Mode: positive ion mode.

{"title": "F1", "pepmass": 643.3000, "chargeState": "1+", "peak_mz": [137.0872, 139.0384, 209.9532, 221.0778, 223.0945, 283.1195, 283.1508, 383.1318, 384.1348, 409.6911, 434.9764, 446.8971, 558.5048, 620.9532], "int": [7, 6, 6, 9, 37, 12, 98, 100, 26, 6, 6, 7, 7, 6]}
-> Unknown. Eluted at 1.5 min.

{"title": "F2", "pepmass": 711.1900, "chargeState": "1+", "peak_mz": [123.0440, 127.0390, 135.0442, 139.0390, 151.0392, 163.0389, 247.0597, 259.0603, 271.0598, 275.0556, 287.0547, 289.0714, 291.0858, 301.0702], "int": [43, 100, 20, 99, 23, 50, 39, 20, 21, 19, 28, 29, 35, 19], "annotation": ["C7H7O2+", "C6H7O3+", "C8H7O2+", "C7H7O3+", "C8H7O3+", "C9H7O3+", "C13H11O5+", "C14H11O5+", "C15H11O5+", "C14H11O6+", "C15H11O6+", "C15H13O6+", "C15H15O6+", "C16H13O6+"]}
-> C35H35O16+; most likely C35H34O16 as [M+H]+. No structure assigned. Class: Flavonoids. Eluted at 1.5 min.
Ranked candidates for C35H34O16 [M+H]+: Oc1cc(O)c2c(c1)OC(c1ccc(O)c(O)c1)C(OC1OCC(O)C(O)C1O)C2c1c(O)cc(O)c2c1OC(c1ccc(O)c(O)c1)C(O)C2 (in silico): 0.16; Oc1cc(O)c2c(c1)OC(c1ccc(O)c(O)c1)C(O)C2c1c(OC2OCC(O)C(O)C2O)cc(O)c2c1OC(c1ccc(O)c(O)c1)C(O)C2: 0.06; other: 0.78

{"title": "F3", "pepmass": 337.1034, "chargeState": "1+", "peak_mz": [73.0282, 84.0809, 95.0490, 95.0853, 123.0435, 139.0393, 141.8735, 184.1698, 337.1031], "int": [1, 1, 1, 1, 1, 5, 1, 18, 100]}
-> Unassigned. Eluted at 1.5 min.

{"title": "F4", "pepmass": 169.0494, "chargeState": "1+", "peak_mz": [79.0544, 81.0337, 81.0701, 95.0856, 105.0700, 109.0285, 123.0805, 125.0599, 126.0312, 141.0546, 142.0580, 151.0754, 154.0262, 169.0496], "int": [7, 6, 8, 27, 7, 32, 53, 6, 18, 100, 9, 11, 6, 62], "annotation": ["C6H7+ (C2H2O4 lost)", "C5H5O+ (C3H4O3 lost)", "C6H9+ (C2O4 lost)", "", "", "C6H5O2+ (C2H4O2 lost)", "", "C7H9O2+ (CO2 lost)", "C6H6O3+•", "C7H9O3+ (CO lost)", "", "", "", "C8H9O4+ (precursor)"]}
-> C8H9O4+; most likely C8H8O4 as [M+H]+. No structure assigned. Eluted at 1.5 min.
Ranked candidates for C8H8O4 [M+H]+: 2,6-Dimethoxyquinone, COC1=CC(=O)C=C(OC)C1=O: 0.18; 2,5-Dimethoxy-1,4-benzoquinone, COC1=CC(=O)C(OC)=CC1=O: 0.14; 4,5-dimethoxycyclohexa-3,5-diene-1,2-dione, COC1=CC(=O)C(=O)C=C1OC: 0.05; 3,5-dimethoxycyclohexa-3,5-diene-1,2-dione, COC1=CC(=O)C(=O)C(OC)=C1: 0.04; other: 0.59

{"title": "F5", "pepmass": 438.1412, "chargeState": "1+", "peak_mz": [123.0441, 124.0475, 139.0390, 151.0392, 159.0440, 163.0392, 167.0704, 177.0548, 187.0392, 223.0943, 243.0643, 259.1187, 289.0703, 290.0736], "int": [72, 5, 33, 13, 7, 15, 25, 7, 8, 5, 4, 4, 100, 16], "annotation": ["C7H7O2+", "", "C7H7O3+", "C8H7O3+", "C10H7O2+", "C9H7O3+", "C9H11O3+", "C10H9O3+", "C11H7O3+", "", "C14H11O4+", "C12H19O6+", "C15H13O6+", ""]}
-> C20H24NO10+; most likely C20H20O10 as [M+NH4]+. No structure assigned. Class: Flavonoids. Eluted at 1.5 min.

{"title": "F6", "pepmass": 406.1509, "chargeState": "1+", "peak_mz": [87.0441, 104.0707, 104.1070, 123.0441, 139.0391, 147.0440, 151.0391, 152.0427, 165.0548, 181.0494, 193.0499, 285.0752, 303.0859, 304.0896], "int": [10, 43, 13, 16, 10, 6, 59, 5, 6, 7, 5, 5, 100, 21], "annotation": ["C4H7O2+", "C4H10NO2+", "C5H14NO+", "C7H7O2+", "C7H7O3+", "C9H7O2+", "C8H7O3+", "", "C9H9O3+", "C9H9O4+", "C10H9O4+", "C16H13O5+", "C16H15O6+", ""]}
-> C20H24NO8+; most likely C20H23NO8 as [M+H]+. No structure assigned. Class: Flavonoids. Eluted at 1.5 min.
Ranked candidates for C20H23NO8 [M+H]+: O=C(O)CCCNCc1c(O)cc(O)c2c1OC(c1ccc(O)c(O)c1)C(O)C2 (in silico): 0.20; other: 0.80

{"title": "F7", "pepmass": 265.1430, "chargeState": "1+", "peak_mz": [119.0855, 121.0648, 135.0804, 147.0805, 159.1170, 161.0962, 165.0911, 175.0755, 175.1118, 187.1118, 201.1274, 203.1066, 247.1329, 265.1433], "int": [58, 48, 89, 47, 49, 58, 49, 100, 54, 59, 50, 68, 65, 94], "annotation": ["C9H11+", "C8H9O+", "C9H11O+", "C10H11O+", "C12H15+", "C11H13O+", "C10H13O2+", "C11H11O2+ (C4H10O2 lost)", "C12H15O+ (C3H6O3 lost)", "C13H15O+ (C2H6O3 lost)", "C14H17O+ (CH2O2 + H2O lost)", "C13H15O2+ (C2H6O2 lost)", "C15H19O3+ (H2O lost)", "C15H21O4+ (precursor)"]}
-> Composition C15H21O4+; not identified further. Eluted at 1.5 min.

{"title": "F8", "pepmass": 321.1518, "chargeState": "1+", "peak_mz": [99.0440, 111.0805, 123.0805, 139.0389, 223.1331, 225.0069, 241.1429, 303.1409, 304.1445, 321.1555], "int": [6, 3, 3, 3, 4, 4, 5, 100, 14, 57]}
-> No annotation. Eluted at 1.5 min.

{"title": "F9", "pepmass": 462.2334, "chargeState": "1+", "peak_mz": [135.0804, 161.0963, 165.0912, 175.0755, 175.1117, 187.1118, 201.1275, 203.1066, 211.1118, 217.1227, 229.1225, 247.1329, 265.1433, 266.1466], "int": [9, 6, 6, 11, 6, 8, 8, 12, 6, 7, 8, 33, 100, 16], "annotation": ["C9H11O+", "C11H13O+", "C10H13O2+", "C11H11O2+", "C12H15O+", "C13H15O+", "C14H17O+", "C13H15O2+", "C15H15O+", "C14H17O2+", "C15H17O2+", "C15H19O3+", "C15H21O4+", ""]}
-> C21H36NO10+; most likely C21H32O10 as [M+NH4]+. No structure assigned. Class: Prenol lipids. Eluted at 1.5 min.
Ranked candidates for C21H32O10 [M+NH4]+: dihydrophaseic acid 4-O-glucoside, CC(C=CC1(O)C2(C)COC1(C)CC(OC1OC(CO)C(O)C(O)C1O)C2)=CC(=O)O: 0.28; CC1C2(OC3OC(CO)C(O)C(O)C3O)CC34CC(=O)OC3(CC(O)C4C)C1(C)CO2: 0.05; other: 0.67

{"title": "F10", "pepmass": 427.1952, "chargeState": "1+", "peak_mz": [85.0286, 135.0805, 139.0389, 165.0911, 175.0754, 175.1119, 187.1119, 201.1277, 203.1066, 217.1226, 229.1229, 247.1329, 265.1434, 266.1472], "int": [22, 22, 19, 14, 26, 15, 19, 16, 30, 14, 14, 49, 100, 15], "annotation": ["C4H5O2+", "C9H11O+", "C7H7O3+", "C10H13O2+", "C11H11O2+", "C12H15O+", "C13H15O+", "C14H17O+", "C13H15O2+", "C14H17O2+", "C15H17O2+", "C15H19O3+", "C15H21O4+", ""]}
-> C21H31O9+; most likely C21H30O9 as [M+H]+. No structure assigned. Eluted at 1.6 min.

{"title": "F11", "pepmass": 300.2011, "chargeState": "1+", "peak_mz": [89.0598, 90.0631, 133.0859, 134.0893, 177.1122, 195.1227, 283.1748, 284.1783], "int": [100, 4, 54, 3, 15, 3, 39, 6], "annotation": ["C4H9O2+ (*CCOCCO)", "", "C6H13O3+ (*CCOCCOCCO)", "", "", "", "C12H27O7+ (NH3 lost)", ""]}
-> [M+NH4]+ of C12H26O7: Hexaethylene glycol, OCCOCCOCCOCCOCCOCCO. Class: Organooxygen compounds. Eluted at 1.6 min.
Ranked candidates for C12H26O7 [M+NH4]+: Hexaethylene glycol, OCCOCCOCCOCCOCCOCCO: 0.94; other: 0.06

{"title": "F12", "pepmass": 283.1751, "chargeState": "1+", "peak_mz": [89.0598, 90.0631, 133.0860, 177.1122, 265.1411, 283.1754], "int": [100, 4, 41, 8, 3, 4], "annotation": ["C4H9O2+ (*CCOCCO)", "", "C6H13O3+ (*CCOCCOCCO)", "C8H17O4+ (*CCOCCOCCOCCO)", "", "C12H27O7+ (precursor)"]}
-> Level 2: Hexaethylene glycol | C12H26O7 | [M+H]+ | OCCOCCOCCOCCOCCOCCO. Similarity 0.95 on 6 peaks. Possibly an in-source product of F11. Eluted at 1.6 min.

{"title": "F13", "pepmass": 183.1016, "chargeState": "1+", "peak_mz": [81.0701, 93.0700, 95.0856, 97.0649, 99.0441, 109.1012, 119.0856, 123.0805, 125.0598, 137.0961, 147.0805, 155.1067, 165.0911, 183.1016], "int": [14, 39, 34, 42, 69, 13, 17, 58, 100, 56, 23, 22, 81, 51], "annotation": ["C6H9+", "C7H9+ (C3H6O3 lost)", "C7H11+ (C3H4O3 lost)", "C6H9O+ (C4H6O2 lost)", "C5H7O2+ (C5H8O lost)", "C8H13+ (C2H2O3 lost)", "C9H11+ (CH2O2 + H2O lost)", "", "C7H9O2+ (C3H6O lost)", "C9H13O+ (CH2O2 lost)", "C10H11O+ (2 H2O lost)", "C9H15O2+ (CO lost)", "C10H13O2+ (H2O lost)", "C10H15O3+ (precursor)"]}
-> Composition C10H15O3+; not identified further. Eluted at 1.6 min.

{"title": "F14", "pepmass": 227.1647, "chargeState": "1+", "peak_mz": [69.0338, 71.0494, 99.0441, 107.0856, 109.0648, 109.1012, 123.0805, 125.0961, 139.0390, 151.0390, 151.1118, 167.0704, 183.0309, 209.1536], "int": [18, 18, 31, 16, 18, 23, 30, 100, 20, 19, 33, 25, 30, 31], "annotation": ["C4H5O+", "C4H7O+", "C5H7O2+", "C8H11+", "C7H9O+", "C8H13+", "", "C8H13O+", "", "", "C10H15O+ (C3H8O2 lost)", "", "", "C13H21O2+ (H2O lost)"]}
-> C13H23O3+; most likely C13H22O3 as [M+H]+. No structure assigned. Eluted at 1.6 min.

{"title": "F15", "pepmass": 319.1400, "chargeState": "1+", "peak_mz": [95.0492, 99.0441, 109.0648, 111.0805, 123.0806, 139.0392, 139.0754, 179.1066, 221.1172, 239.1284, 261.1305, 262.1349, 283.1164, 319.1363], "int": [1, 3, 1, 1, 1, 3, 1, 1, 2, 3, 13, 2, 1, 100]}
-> No annotation. Eluted at 1.6 min.

{"title": "F16", "pepmass": 505.1682, "chargeState": "1+", "peak_mz": [137.0598, 203.0526, 204.0560, 325.1043, 505.1680], "int": [14, 100, 5, 11, 33], "annotation": ["C8H9O2+", "C6H12NaO6+", "", "C17H18NaO5+", "C23H30NaO11+ (precursor)"]}
-> Hovetrichoside A, C23H30O11, [M+Na]+, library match (level 2). SMILES COc1cc(C(CO)C(OC2OC(CO)C(O)C(O)C2O)c2ccc(O)c(OC)c2)ccc1O No standard was run, so an isomer is possible. Eluted at 1.6 min.

{"title": "F17", "pepmass": 187.0599, "chargeState": "1+", "peak_mz": [81.0701, 109.0284, 109.0649, 123.0805, 126.0630, 127.0390, 129.0910, 141.0546, 151.0755, 154.0580, 155.0339, 156.0372, 169.0859, 187.0603], "int": [4, 7, 6, 5, 4, 48, 8, 19, 9, 13, 100, 9, 6, 6], "annotation": ["C6H9+", "C6H5O2+ (C2H6O3 lost)", "C7H9O+ (CH2O4 lost)", "", "", "C6H7O3+ (C2H4O2 lost)", "", "C7H9O3+ (CH2O2 lost)", "", "", "C7H7O4+ (CH4O lost)", "", "", "C8H11O5+ (precursor)"]}
-> C8H11O5+; most likely C8H10O5 as [M+H]+. No structure assigned. Eluted at 1.6 min.
Ranked candidates for C8H10O5 [M+H]+: 5,6-dimethoxybenzene-1,2,4-triol, COc1c(O)cc(O)c(O)c1OC: 0.08; 3,6-dimethoxybenzene-1,2,4-triol, COc1cc(O)c(OC)c(O)c1O (in silico): 0.07; 2,4-dimethoxybenzene-1,3,5-triol, COc1c(O)cc(O)c(OC)c1O: 0.04; 4R-Talactone B, COC(=O)CC1=C(O)C(=O)OC1C: 0.04; other: 0.77

{"title": "F18", "pepmass": 291.0860, "chargeState": "1+", "peak_mz": [123.0441, 124.0474, 139.0390, 140.0423, 147.0441, 161.0598, 165.0547, 179.0703, 207.0653, 291.0861], "int": [52, 4, 100, 8, 18, 4, 18, 3, 8, 6], "annotation": ["C7H7O2+", "", "C7H7O3+", "", "C9H7O2+", "C10H9O2+", "C9H9O3+", "C10H11O3+", "C11H11O4+ (C4H4O2 lost)", "C15H15O6+ (precursor)"]}
-> Neutral formula C15H14O6 ([M+H]+); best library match epicatechin, SMILES Oc1cc(C2Oc3cc(O)cc(O)c3CC2O)ccc1O. Could also be 3`,4,4`,5,7-Pentahydroxyflavan (Oc1cc(O)c2c(c1)OC(c1ccc(O)c(O)c1)CC2O). Belongs to Flavonoids. Eluted at 1.6 min.

{"title": "F19", "pepmass": 218.1387, "chargeState": "1+", "peak_mz": [93.0700, 95.0856, 99.0441, 119.0855, 123.0804, 125.0597, 127.0754, 137.0960, 141.0910, 155.1067, 165.0911, 166.0946, 183.1016, 184.1050], "int": [3, 4, 28, 4, 9, 4, 7, 6, 6, 13, 26, 3, 100, 13], "annotation": ["", "", "C5H7O2+", "", "", "", "C7H11O2+ (C3H9NO2 lost)", "C9H13O+ (CH7NO3 lost)", "C8H13O2+ (C2H7NO2 lost)", "C9H15O2+ (CH5NO2 lost)", "C10H13O2+ (2 H2O + NH3 lost)", "", "C10H15O3+ (H2O + NH3 lost)", ""]}
-> C10H20NO4+; most likely C10H16O4 as [M+NH4]+. No structure assigned. Eluted at 1.6 min.
Ranked candidates for C10H16O4 [M+NH4]+: 6,9-dioxo-decanoic acid, CC(=O)CCC(=O)CCCCC(=O)O: 0.18; other: 0.82

{"title": "F20", "pepmass": 258.1694, "chargeState": "1+", "peak_mz": [93.0699, 95.0491, 99.0441, 102.0914, 111.0806, 121.0648, 135.0805, 139.0753, 167.0703, 183.0996, 195.1014, 217.0384, 223.0965, 241.1072], "int": [29, 33, 44, 57, 28, 35, 26, 100, 58, 31, 30, 70, 32, 42], "annotation": ["C7H9+", "C6H7O+", "C5H7O2+", "", "C7H11O+", "C8H9O+", "C9H11O+", "C8H11O2+", "", "", "C11H15O3+ (C2H9NO lost)", "", "", ""]}
-> Composition C13H24NO4+; not identified further. Eluted at 1.6 min.

{"title": "F21", "pepmass": 213.1120, "chargeState": "1+", "peak_mz": [98.0601, 99.0441, 107.0492, 116.0706, 135.0804, 140.0468, 155.0703, 163.0391, 163.0754, 164.0788, 167.0703, 168.0737, 195.1015, 213.1122], "int": [6, 5, 42, 11, 17, 6, 9, 7, 35, 4, 100, 11, 22, 5], "annotation": ["", "C5H7O2+", "C7H7O+", "", "C9H11O+ (C2H6O3 lost)", "", "C8H11O3+ (C3H6O lost)", "", "C10H11O2+ (CH6O2 lost)", "", "C9H11O3+ (C2H6O lost)", "", "C11H15O3+ (H2O lost)", "C11H17O4+ (precursor)"]}
-> Composition C11H17O4+; not identified further. Class: Phenols. Eluted at 1.7 min.

{"title": "F22", "pepmass": 281.1017, "chargeState": "1+", "peak_mz": [81.0337, 153.0548, 185.0808, 191.0703, 204.0781, 209.0807, 219.0655, 220.0731, 221.0810, 223.0950, 235.0963, 263.0913, 264.0951, 281.1012], "int": [100, 15, 42, 22, 28, 20, 16, 20, 59, 21, 26, 97, 17, 31], "annotation": ["C5H5O+", "C8H9O3+", "C9H13O4+ (C5H4O2 lost)", "C11H11O3+ (C3H6O3 lost)", "C12H12O3+•", "C11H13O4+ (C3H4O2 lost)", "C12H11O4+ (C2H6O2 lost)", "C12H12O4+•", "C12H13O4+ (C2H4O2 lost)", "C12H15O4+ (C2H2O2 lost)", "C13H15O4+ (CH2O2 lost)", "C14H15O5+ (H2O lost)", "", "C14H17O6+ (precursor)"]}
-> Composition C14H17O6+; not identified further. Eluted at 1.7 min.

{"title": "F23", "pepmass": 222.1492, "chargeState": "1+", "peak_mz": [83.0857, 87.0442, 99.0441, 109.0650, 111.0804, 123.0805, 136.1122, 137.1156, 151.0755, 165.0911, 169.0861, 187.0964, 205.0845, 222.1491], "int": [4, 41, 4, 3, 3, 7, 78, 7, 7, 4, 3, 3, 3, 100], "annotation": ["C6H11+", "C4H7O2+", "C5H7O2+", "", "", "", "C9H14N+ (C4H6O2 lost)", "", "C9H11O2+ (C4H9N lost)", "C10H13O2+ (C3H7N lost)", "", "", "", "C13H20NO2+ (precursor)"]}
-> Composition C13H20NO2+; not identified further. Eluted at 1.7 min.

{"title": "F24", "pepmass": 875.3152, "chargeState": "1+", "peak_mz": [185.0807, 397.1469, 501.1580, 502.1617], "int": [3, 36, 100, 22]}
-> Unassigned. Eluted at 1.7 min.

{"title": "F25", "pepmass": 344.2281, "chargeState": "1+", "peak_mz": [89.0598, 90.0631, 133.0860, 134.0893, 177.1123, 327.2012, 328.2046], "int": [100, 4, 64, 4, 15, 30, 5], "annotation": ["C4H9O2+ (*CCOCCO)", "", "C6H13O3+ (*CCOCCOCCO)", "", "C8H17O4+ (*CCOCCOCCOCCO)", "C14H31O8+ (NH3 lost)", ""]}
-> [M+NH4]+ of C14H30O8: heptaethylene glycol, OCCOCCOCCOCCOCCOCCOCCO. Class: Organooxygen compounds. Eluted at 1.7 min.
Ranked candidates for C14H30O8 [M+NH4]+: heptaethylene glycol, OCCOCCOCCOCCOCCOCCOCCO: 0.96; other: 0.04

{"title": "F26", "pepmass": 327.2017, "chargeState": "1+", "peak_mz": [87.0442, 89.0598, 90.0631, 99.0441, 133.0859, 134.0892, 177.1122, 229.0729], "int": [3, 100, 5, 8, 51, 3, 10, 5], "annotation": ["", "C4H9O2+ (*CCOCCO)", "", "C5H7O2+", "C6H13O3+ (*CCOCCOCCO)", "", "C8H17O4+ (*CCOCCOCCOCCO)", ""]}
-> [M+H]+ of C14H30O8: heptaethylene glycol, OCCOCCOCCOCCOCCOCCOCCO. Class: Organooxygen compounds. Eluted at 1.7 min.
Ranked candidates for C14H30O8 [M+H]+: heptaethylene glycol, OCCOCCOCCOCCOCCOCCOCCO: 0.94; other: 0.06

{"title": "F27", "pepmass": 372.2597, "chargeState": "1+", "peak_mz": [87.0440, 89.0598, 90.0633, 103.0389, 133.0859, 134.0895, 146.0898, 177.1122, 221.1386, 239.1489, 283.1744, 327.2011, 328.2048, 372.2603], "int": [4, 100, 4, 5, 88, 5, 3, 23, 5, 6, 5, 76, 12, 9], "annotation": ["", "C4H9O2+", "", "C4H7O3+", "C6H13O3+", "", "", "C8H17O4+", "", "C10H23O6+", "C12H27O7+ (C4H11NO lost)", "C14H31O8+ (C2H7N lost)", "", "C16H38NO8+ (precursor)"]}
-> C16H38NO8+; most likely C16H34O8 as [M+NH4]+. No structure assigned. Class: Organooxygen compounds. Eluted at 1.7 min.
Ranked candidates for C16H34O8 [M+NH4]+: CCOCCOCCOCCOCCOCCOCCOCCO: 0.20; other: 0.80

{"title": "F28", "pepmass": 246.1696, "chargeState": "1+", "peak_mz": [93.0699, 95.0492, 95.0855, 99.0441, 109.0648, 133.1012, 135.0804, 151.1119, 153.0911, 169.1224, 175.1118, 193.1223, 211.1329, 212.1365], "int": [11, 50, 11, 100, 35, 18, 50, 30, 51, 43, 22, 42, 62, 10], "annotation": ["C7H9+", "C6H7O+", "C7H11+", "C5H7O2+", "C7H9O+", "C10H13+", "C9H11O+", "C10H15O+ (C2H9NO3 lost)", "C9H13O2+ (C3H11NO2 lost)", "C10H17O2+ (C2H7NO2 lost)", "C12H15O+ (H9NO3 lost)", "C12H17O2+ (2 H2O + NH3 lost)", "C12H19O3+ (H2O + NH3 lost)", ""]}
-> C12H24NO4+; most likely C12H20O4 as [M+NH4]+. No structure assigned. Eluted at 1.7 min.

{"title": "F29", "pepmass": 169.0859, "chargeState": "1+", "peak_mz": [79.0544, 81.0701, 95.0856, 97.0648, 99.0441, 105.0699, 109.0284, 123.0804, 124.0838, 125.0597, 126.0311, 141.0546, 151.0754, 169.0859], "int": [13, 11, 52, 7, 6, 12, 9, 100, 9, 12, 5, 27, 22, 20], "annotation": ["C6H7+ (C3H6O3 lost)", "C6H9+ (C3H4O3 lost)", "C7H11+ (C2H2O3 lost)", "C6H9O+ (C3H4O2 lost)", "C5H7O2+ (C4H6O lost)", "C8H9+ (CH2O2 + H2O lost)", "C6H5O2+ (C3H8O lost)", "", "", "C7H9O2+ (C2H4O lost)", "", "", "C9H11O2+ (H2O lost)", "C9H13O3+ (precursor)"]}
-> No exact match. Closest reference: Terrein, CCCC1CC(=O)C(=O)C1=O ([M+H]+ 155.0703), shifted by +14.0157 (+CH2). Ion C9H13O3+, neutral C9H12O3. Treat the relationship as a lead only. Eluted at 1.7 min.

{"title": "F30", "pepmass": 262.1649, "chargeState": "1+", "peak_mz": [81.0701, 95.0856, 99.0441, 123.0804, 141.0911, 151.0755, 163.1119, 167.1067, 179.1066, 191.1068, 197.1173, 209.1174, 227.1279, 245.1382], "int": [54, 26, 25, 79, 25, 36, 24, 57, 27, 33, 43, 100, 55, 64], "annotation": ["C6H9+", "C7H11+", "C5H7O2+", "", "C8H13O2+", "C9H11O2+", "C11H15O+ (CH9NO4 lost)", "C10H15O2+ (C2H9NO3 lost)", "C11H15O2+ (CH9NO3 lost)", "C12H15O2+ (H9NO3 lost)", "C11H17O3+ (CH7NO2 lost)", "C12H17O3+ (2 H2O + NH3 lost)", "C12H19O4+ (H2O + NH3 lost)", "C12H21O5+ (NH3 lost)"]}
-> C12H24NO5+; most likely C12H20O5 as [M+NH4]+. No structure assigned. Eluted at 1.8 min.

{"title": "F31", "pepmass": 187.0965, "chargeState": "1+", "peak_mz": [79.0544, 81.0700, 95.0855, 105.0699, 123.0804, 124.0838, 141.0909, 151.0754, 152.0788, 169.0859, 187.0965], "int": [9, 17, 30, 11, 100, 9, 11, 38, 4, 18, 8], "annotation": ["C6H7+", "C6H9+", "C7H11+ (C2H4O4 lost)", "C8H9+ (CH6O4 lost)", "", "", "C8H13O2+ (CH2O2 lost)", "C9H11O2+ (2 H2O lost)", "", "C9H13O3+ (H2O lost)", "C9H15O4+ (precursor)"]}
-> Composition C9H15O4+; not identified further. Eluted at 1.8 min.

{"title": "F32", "pepmass": 204.1233, "chargeState": "1+", "peak_mz": [79.0544, 81.0701, 95.0856, 97.0649, 105.0699, 123.0805, 124.0838, 141.0910, 151.0755, 152.0788, 169.0860, 170.0894, 187.0965, 188.0999], "int": [5, 12, 16, 4, 9, 100, 10, 24, 90, 10, 76, 9, 98, 11], "annotation": ["C6H7+", "C6H9+", "C7H11+", "", "C8H9+ (CH9NO4 lost)", "", "", "C8H13O2+ (CH5NO2 lost)", "C9H11O2+ (2 H2O + NH3 lost)", "", "C9H13O3+ (H2O + NH3 lost)", "", "C9H15O4+ (NH3 lost)", ""]}
-> Composition C9H18NO4+; not identified further. Eluted at 1.8 min.

{"title": "F33", "pepmass": 211.1329, "chargeState": "1+", "peak_mz": [71.0495, 93.0699, 95.0492, 99.0441, 100.0474, 105.0335, 109.0648, 133.1012, 135.0804, 149.0599, 151.1118, 153.0910, 169.1224, 211.1327], "int": [11, 7, 50, 100, 5, 5, 23, 7, 15, 9, 11, 20, 27, 5], "annotation": ["C4H7O+", "C7H9+", "C6H7O+", "C5H7O2+", "", "C7H5O+", "C7H9O+", "C10H13+ (C2H6O3 lost)", "C9H11O+ (C3H8O2 lost)", "C9H9O2+ (C3H10O lost)", "C10H15O+ (C2H4O2 lost)", "C9H13O2+ (C3H6O lost)", "C10H17O2+ (C2H2O lost)", "C12H19O3+ (precursor)"]}
-> Composition C12H19O3+; not identified further. Eluted at 1.8 min.

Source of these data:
Organism or sample type: Homo sapiens
MS platform: Q Exactive
Study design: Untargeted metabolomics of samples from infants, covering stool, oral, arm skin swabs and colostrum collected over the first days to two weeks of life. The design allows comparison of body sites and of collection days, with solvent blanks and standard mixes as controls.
Sample: extract: ethanol-water (9:1); time: day 6; method: C18 reverse phase, positive ESI, Q Exactive; material: arm skin swab
Repository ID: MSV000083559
